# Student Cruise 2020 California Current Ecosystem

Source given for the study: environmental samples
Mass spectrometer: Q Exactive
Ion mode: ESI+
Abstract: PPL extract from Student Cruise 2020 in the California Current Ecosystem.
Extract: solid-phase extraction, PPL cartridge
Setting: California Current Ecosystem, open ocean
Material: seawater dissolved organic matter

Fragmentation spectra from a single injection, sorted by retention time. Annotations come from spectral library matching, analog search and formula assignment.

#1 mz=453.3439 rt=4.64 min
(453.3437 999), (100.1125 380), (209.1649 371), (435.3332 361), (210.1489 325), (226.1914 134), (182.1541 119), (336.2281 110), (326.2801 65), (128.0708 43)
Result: Ion formula C24H45N4O4+; adduct and structure open. Class: Lactams. (p = 1.00).
Peak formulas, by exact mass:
453.3437 = C24H45N4O4+ precursor
435.3332 = C24H43N4O3+ (H2O lost)
226.1914 = C12H24N3O+
210.1489 = C12H20NO2+
209.1649 = C12H21N2O+
182.1541 = C11H20NO+
128.0708 = C6H10NO2+
100.1125 = C6H14N+

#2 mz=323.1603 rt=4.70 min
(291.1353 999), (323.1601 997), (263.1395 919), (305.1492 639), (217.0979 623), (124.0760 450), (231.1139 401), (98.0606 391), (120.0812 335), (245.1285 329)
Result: Ion C16H23N2O5+, likely [M+H]+ of C16H22N2O5; structure open. Class: Carboxylic acids and derivatives. (p = 0.95).
Peak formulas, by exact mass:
323.1601 = C16H23N2O5+ precursor
291.1353 = C15H19N2O4+ (CH4O lost)
263.1395 = C14H19N2O3+ (C2H4O2 lost)
245.1285 = C14H17N2O2+ (C2H6O3 lost)
231.1139 = C13H15N2O2+ (C3H8O3 lost)
217.0979 = C12H13N2O2+ (C4H10O3 lost)
124.0760 = C7H10NO+ (C9H13NO4 lost)
120.0812 = C8H10N+
98.0606 = C5H8NO+

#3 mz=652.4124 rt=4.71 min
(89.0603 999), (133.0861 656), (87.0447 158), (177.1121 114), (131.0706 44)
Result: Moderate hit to HO-PEG14-OH, OCCOCCOCCOCCOCCOCCOCCOCCOCCOCCOCCOCCOCCOCCO; C28H58O15 as [M+NH4]+. The formula is firmer than the structure.
Peak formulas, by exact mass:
177.1121 = C8H17O4+
131.0706 = C6H11O3+
89.0603 = C4H9O2+
87.0447 = C4H7O2+

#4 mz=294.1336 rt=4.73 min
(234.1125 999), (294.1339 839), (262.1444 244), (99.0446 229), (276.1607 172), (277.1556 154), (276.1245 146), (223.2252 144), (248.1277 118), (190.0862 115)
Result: Ion formula C15H20NO5+; adduct and structure open. (p = 1.00).
Peak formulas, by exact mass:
294.1339 = C15H20NO5+ precursor
276.1245 = C15H18NO4+ (H2O lost)
234.1125 = C13H16NO3+ (C2H4O2 lost)
190.0862 = C11H12NO2+ (C4H8O3 lost)
99.0446 = C5H7O2+ (C10H13NO3 lost)

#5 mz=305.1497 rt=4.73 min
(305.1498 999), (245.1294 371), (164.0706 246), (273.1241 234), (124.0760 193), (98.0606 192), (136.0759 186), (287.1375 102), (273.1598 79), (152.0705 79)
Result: Ion formula C16H21N2O4+; adduct and structure open. This ion alone may not settle the call. (p = 0.97).
Peak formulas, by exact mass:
305.1498 = C16H21N2O4+ precursor
273.1241 = C15H17N2O3+ (CH4O lost)
245.1294 = C14H17N2O2+ (C2H4O2 lost)
164.0706 = C9H10NO2+ (C7H11NO2 lost)
152.0705 = C8H10NO2+ (C8H11NO2 lost)
136.0759 = C8H10NO+ (C8H11NO3 lost)
124.0760 = C7H10NO+ (C9H11NO3 lost)
98.0606 = C5H8NO+

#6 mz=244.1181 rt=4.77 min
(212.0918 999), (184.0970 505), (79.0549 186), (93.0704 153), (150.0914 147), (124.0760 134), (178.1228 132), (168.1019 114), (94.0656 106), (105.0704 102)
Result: Ion C11H18NO5+, likely [M+H]+ of C11H17NO5; structure open. (p = 0.94).
Peak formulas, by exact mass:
212.0918 = C10H14NO4+ (CH4O lost)
184.0970 = C9H14NO3+ (C2H4O2 lost)
168.1019 = C9H14NO2+ (C2H4O3 lost)
150.0914 = C9H12NO+ (C2H6O4 lost)
124.0760 = C7H10NO+ (C4H8O4 lost)
105.0704 = C8H9+ (C3H9NO5 lost)
94.0656 = C6H8N+ (C5H10O5 lost)
93.0704 = C7H9+ (C4H9NO5 lost)
79.0549 = C6H7+ (C5H11NO5 lost)

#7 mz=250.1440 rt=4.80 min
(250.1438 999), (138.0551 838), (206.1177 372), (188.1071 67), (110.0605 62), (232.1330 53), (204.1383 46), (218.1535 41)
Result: Ion formula C14H20NO3+; adduct and structure open. (p = 0.99).
Peak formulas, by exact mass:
250.1438 = C14H20NO3+ precursor
206.1177 = C12H16NO2+ (C2H4O lost)
204.1383 = C13H18NO+ (CH2O2 lost)
188.1071 = C12H14NO+ (C2H6O2 lost)
138.0551 = C7H8NO2+ (C7H12O lost)
110.0605 = C6H8NO+ (C8H12O2 lost)

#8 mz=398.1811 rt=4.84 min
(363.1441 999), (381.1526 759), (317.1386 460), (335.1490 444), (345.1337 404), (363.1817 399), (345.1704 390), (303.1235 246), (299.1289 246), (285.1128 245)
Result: Ion C19H28NO8+, likely [M+NH4]+ of C19H24O8; structure open. (p = 0.96).
Peak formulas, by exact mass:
363.1441 = C19H23O7+ (H2O + NH3 lost)
345.1337 = C19H21O6+ (2 H2O + NH3 lost)
317.1386 = C18H21O5+ (CH7NO3 lost)
303.1235 = C17H19O5+ (C2H9NO3 lost)
299.1289 = C18H19O4+ (CH9NO4 lost)
285.1128 = C17H17O4+ (C2H11NO4 lost)
